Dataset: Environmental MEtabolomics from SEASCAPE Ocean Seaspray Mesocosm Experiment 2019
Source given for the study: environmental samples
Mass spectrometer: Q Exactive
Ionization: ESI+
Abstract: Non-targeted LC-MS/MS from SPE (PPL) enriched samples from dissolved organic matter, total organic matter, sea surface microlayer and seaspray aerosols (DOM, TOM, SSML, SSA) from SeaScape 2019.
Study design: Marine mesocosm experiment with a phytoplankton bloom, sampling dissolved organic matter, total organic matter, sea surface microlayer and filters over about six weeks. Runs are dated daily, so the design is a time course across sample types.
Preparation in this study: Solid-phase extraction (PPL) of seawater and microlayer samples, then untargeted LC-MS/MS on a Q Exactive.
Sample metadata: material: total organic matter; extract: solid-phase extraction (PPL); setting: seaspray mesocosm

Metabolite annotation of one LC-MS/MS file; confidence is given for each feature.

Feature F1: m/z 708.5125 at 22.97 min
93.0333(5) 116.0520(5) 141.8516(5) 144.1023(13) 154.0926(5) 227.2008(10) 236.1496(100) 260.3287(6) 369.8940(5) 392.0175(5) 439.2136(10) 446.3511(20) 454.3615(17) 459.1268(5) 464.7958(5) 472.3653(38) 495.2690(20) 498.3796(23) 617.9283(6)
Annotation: Unassigned.

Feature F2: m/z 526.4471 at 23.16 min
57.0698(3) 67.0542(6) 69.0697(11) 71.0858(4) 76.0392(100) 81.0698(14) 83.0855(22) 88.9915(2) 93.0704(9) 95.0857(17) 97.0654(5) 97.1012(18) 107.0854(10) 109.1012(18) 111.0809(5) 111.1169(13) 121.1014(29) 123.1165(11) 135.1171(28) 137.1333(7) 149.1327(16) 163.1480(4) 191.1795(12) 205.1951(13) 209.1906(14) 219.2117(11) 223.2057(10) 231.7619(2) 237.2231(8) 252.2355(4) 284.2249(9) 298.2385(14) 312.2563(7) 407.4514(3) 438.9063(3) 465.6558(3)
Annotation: Composition C31H60NO5+; not identified further.
Assigned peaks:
  298.2385 = C17H32NO3+
  223.2057 = C15H27O+
  219.2117 = C16H27+
  209.1906 = C14H25O+
  205.1951 = C15H25+
  191.1795 = C14H23+
  149.1327 = C11H17+
  137.1333 = C10H17+
  135.1171 = C10H15+
  123.1165 = C9H15+
  121.1014 = C9H13+
  111.1169 = C8H15+
  111.0809 = C7H11O+
  109.1012 = C8H13+
  107.0854 = C8H11+
  97.1012 = C7H13+
  97.0654 = C6H9O+
  95.0857 = C7H11+
  93.0704 = C7H9+
  83.0855 = C6H11+
  81.0698 = C6H9+
  76.0392 = C2H6NO2+
  71.0858 = C5H11+
  69.0697 = C5H9+
  67.0542 = C5H7+

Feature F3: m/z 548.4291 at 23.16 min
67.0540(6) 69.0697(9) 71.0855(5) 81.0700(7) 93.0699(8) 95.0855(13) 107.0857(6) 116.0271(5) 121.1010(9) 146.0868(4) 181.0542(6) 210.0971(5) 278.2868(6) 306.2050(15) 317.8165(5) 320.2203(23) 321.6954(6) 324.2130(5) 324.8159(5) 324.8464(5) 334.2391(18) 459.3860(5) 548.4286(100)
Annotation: Ion C31H59NNaO5+, likely [M+Na]+ of C31H59NO5; structure open. Another ion of the same compound would help confirm this.
Assigned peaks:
  548.4286 = precursor
  320.2203 = C17H31NNaO3+
  306.2050 = C16H29NNaO3+
  121.1010 = C9H13+
  107.0857 = C8H11+
  95.0855 = C7H11+
  93.0699 = C7H9+
  81.0700 = C6H9+
  71.0855 = C5H11+
  69.0697 = C5H9+
  67.0540 = C5H7+

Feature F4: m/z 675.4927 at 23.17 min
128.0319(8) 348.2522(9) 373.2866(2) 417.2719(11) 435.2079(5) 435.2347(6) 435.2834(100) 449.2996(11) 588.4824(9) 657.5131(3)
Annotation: Ion C37H68N2NaO7+, likely [M+Na]+ of C37H68N2O7; structure open.
Possible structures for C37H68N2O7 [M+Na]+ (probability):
  48% CC(C)CCCCCCCC=CCCC(=O)OC(CCCCCCCCCCCC(C)C)CC(=O)NCC(=O)NC(CO)C(=O)O
  14% CCCCCC=CCCCCCCCC(=O)OC(CCCCCCCC)CCCCCCCC(=O)NCC(=O)NC(CO)C(=O)O
  4% CCCCCC=CCCCCCCCC(=O)OC(CCCCCCC)CCCCCCCCC(=O)NCC(=O)NC(CO)C(=O)O (in silico)
  34% other
Assigned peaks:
  588.4824 = C33H66NO7+ (C4H2NNa lost)
  435.2834 = C22H40N2NaO5+
  435.2347 = C22H36NaO7+
  417.2719 = C22H38N2NaO4+
  128.0319 = C3H7NNaO3+

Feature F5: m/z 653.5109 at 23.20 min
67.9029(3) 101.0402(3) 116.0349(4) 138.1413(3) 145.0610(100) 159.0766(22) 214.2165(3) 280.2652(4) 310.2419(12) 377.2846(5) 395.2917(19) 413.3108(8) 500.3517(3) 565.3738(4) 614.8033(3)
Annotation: Ion C37H69N2O7+, likely [M+H]+ of C37H68N2O7; structure open. Class: Carboxylic acids and derivatives.
Possible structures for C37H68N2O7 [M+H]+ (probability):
  46% CC(C)CCCCCCCC=CCCC(=O)OC(CCCCCCCCCCCC(C)C)CC(=O)NCC(=O)NC(CO)C(=O)O
  9% CCCCCC=CCCCCCCCC(=O)OC(CCCCCCCC)CCCCCCCC(=O)NCC(=O)NC(CO)C(=O)O
  45% other
Assigned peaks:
  395.2917 = C22H39N2O4+
  159.0766 = C6H11N2O3+
  145.0610 = C5H9N2O3+

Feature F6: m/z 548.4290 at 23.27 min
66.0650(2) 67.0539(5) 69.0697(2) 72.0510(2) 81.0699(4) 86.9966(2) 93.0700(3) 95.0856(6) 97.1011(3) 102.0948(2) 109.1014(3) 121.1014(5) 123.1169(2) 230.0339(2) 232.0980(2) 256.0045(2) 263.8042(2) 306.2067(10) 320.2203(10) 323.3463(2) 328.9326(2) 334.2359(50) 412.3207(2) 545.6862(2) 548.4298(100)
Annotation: Ion C31H59NNaO5+, likely [M+Na]+ of C31H59NO5; structure open. Another ion of the same compound would help confirm this.
Assigned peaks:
  548.4298 = precursor
  334.2359 = C18H33NNaO3+
  320.2203 = C17H31NNaO3+
  121.1014 = C9H13+
  109.1014 = C8H13+
  97.1011 = C7H13+
  95.0856 = C7H11+
  93.0700 = C7H9+
  81.0699 = C6H9+
  69.0697 = C5H9+
  67.0539 = C5H7+

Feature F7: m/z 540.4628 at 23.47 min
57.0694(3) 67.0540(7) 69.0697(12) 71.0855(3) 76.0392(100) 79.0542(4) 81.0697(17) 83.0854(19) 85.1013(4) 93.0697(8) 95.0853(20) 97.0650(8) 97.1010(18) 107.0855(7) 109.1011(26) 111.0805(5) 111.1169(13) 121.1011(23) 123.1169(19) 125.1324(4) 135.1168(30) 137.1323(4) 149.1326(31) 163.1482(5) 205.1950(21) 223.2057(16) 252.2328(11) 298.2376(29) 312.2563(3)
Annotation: Composition C32H62NO5+; not identified further. Class: Carboxylic acids and derivatives.
Assigned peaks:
  298.2376 = C17H32NO3+
  252.2328 = C16H30NO+
  223.2057 = C15H27O+
  205.1950 = C15H25+
  163.1482 = C12H19+
  149.1326 = C11H17+
  137.1323 = C10H17+
  135.1168 = C10H15+
  125.1324 = C9H17+
  123.1169 = C9H15+
  121.1011 = C9H13+
  111.1169 = C8H15+
  111.0805 = C7H11O+
  109.1011 = C8H13+
  107.0855 = C8H11+
  97.1010 = C7H13+
  97.0650 = C6H9O+
  95.0853 = C7H11+
  93.0697 = C7H9+
  83.0854 = C6H11+
  81.0697 = C6H9+
  76.0392 = C2H6NO2+
  69.0697 = C5H9+
  67.0540 = C5H7+

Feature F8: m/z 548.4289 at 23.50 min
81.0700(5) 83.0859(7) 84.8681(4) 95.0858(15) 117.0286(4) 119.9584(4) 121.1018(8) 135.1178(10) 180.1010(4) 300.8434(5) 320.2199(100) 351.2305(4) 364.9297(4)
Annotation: Ion C31H59NNaO5+, likely [M+Na]+ of C31H59NO5; structure open. Class: Carboxylic acids and derivatives.
Possible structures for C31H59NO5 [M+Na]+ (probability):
  17% 2-(8-tetradecanoyloxypentadecanoylamino)acetic acid, CCCCCCCCCCCCCC(=O)OC(CCCCCCC)CCCCCCC(=O)NCC(=O)O
  4% CC(C)CCCCCCCCCCC(=O)OC(CCCCCCCCCC(C)C)CC(=O)NCC(=O)O (in silico)
  3% CCCCCCCCCCCCCC(=O)OC(CCCCCCCCCCCC)CC(=O)NCC(=O)O (in silico)
  76% other
Assigned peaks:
  320.2199 = C17H31NNaO3+
  180.1010 = C10H14NO2+
  135.1178 = C10H15+
  121.1018 = C9H13+
  95.0858 = C7H11+
  83.0859 = C6H11+
  81.0700 = C6H9+

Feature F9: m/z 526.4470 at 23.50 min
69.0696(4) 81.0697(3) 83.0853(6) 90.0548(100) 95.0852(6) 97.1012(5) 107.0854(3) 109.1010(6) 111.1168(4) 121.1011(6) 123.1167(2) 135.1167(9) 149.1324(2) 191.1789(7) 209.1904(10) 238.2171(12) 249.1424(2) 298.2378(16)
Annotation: Composition C31H60NO5+; not identified further. Class: Carboxylic acids and derivatives.
Assigned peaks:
  298.2378 = C17H32NO3+
  238.2171 = C15H28NO+
  209.1904 = C14H25O+
  191.1789 = C14H23+
  135.1167 = C10H15+
  121.1011 = C9H13+
  111.1168 = C8H15+
  109.1010 = C8H13+
  97.1012 = C7H13+
  95.0852 = C7H11+
  90.0548 = C3H8NO2+
  83.0853 = C6H11+
  69.0696 = C5H9+

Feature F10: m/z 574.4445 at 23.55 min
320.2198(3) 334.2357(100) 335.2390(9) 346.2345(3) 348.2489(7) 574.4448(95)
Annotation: Ion C33H61NNaO5+, likely [M+Na]+ of C33H61NO5; structure open.
Possible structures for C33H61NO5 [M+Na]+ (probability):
  24% CC(C)CCCCCCCC=CCCC(=O)OC(CCCCCCCCCCC(C)C)CC(=O)NCC(=O)O
  13% 2-[8-[(Z)-pentadec-9-enoyl]oxyhexadecanoylamino]acetic acid, CCCCCC=CCCCCCCCC(=O)OC(CCCCCCCC)CCCCCCC(=O)NCC(=O)O
  63% other
Assigned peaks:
  574.4448 = precursor
  334.2357 = C18H33NNaO3+

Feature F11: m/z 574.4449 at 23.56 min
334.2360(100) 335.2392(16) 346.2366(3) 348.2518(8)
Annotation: Ion C33H61NNaO5+, likely [M+Na]+ of C33H61NO5; structure open.
Possible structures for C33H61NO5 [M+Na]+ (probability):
  24% CC(C)CCCCCCCC=CCCC(=O)OC(CCCCCCCCCCC(C)C)CC(=O)NCC(=O)O
  13% 2-[8-[(Z)-pentadec-9-enoyl]oxyhexadecanoylamino]acetic acid, CCCCCC=CCCCCCCCC(=O)OC(CCCCCCCC)CCCCCCC(=O)NCC(=O)O
  63% other
Assigned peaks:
  348.2518 = C19H35NNaO3+
  334.2360 = C18H33NNaO3+

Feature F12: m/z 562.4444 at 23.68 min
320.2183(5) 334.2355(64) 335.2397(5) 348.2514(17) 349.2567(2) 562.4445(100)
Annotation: Ion C32H61NNaO5+, likely [M+Na]+ of C32H61NO5; structure open.
Possible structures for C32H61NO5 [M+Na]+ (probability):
  14% 2-(8-tetradecanoyloxyhexadecanoylamino)acetic acid, CCCCCCCCCCCCCC(=O)OC(CCCCCCCC)CCCCCCC(=O)NCC(=O)O
  7% CC(C)CCCCCCCCCCC(=O)OC(CCCCCCCCCCC(C)C)CC(=O)NCC(=O)O
  6% CCCCCCCCCCCCCC(=O)OC(CCCCCCCCCCCCC)CC(=O)NCC(=O)O (in silico)
  73% other
Assigned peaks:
  562.4445 = precursor
  348.2514 = C19H35NNaO3+
  334.2355 = C18H33NNaO3+
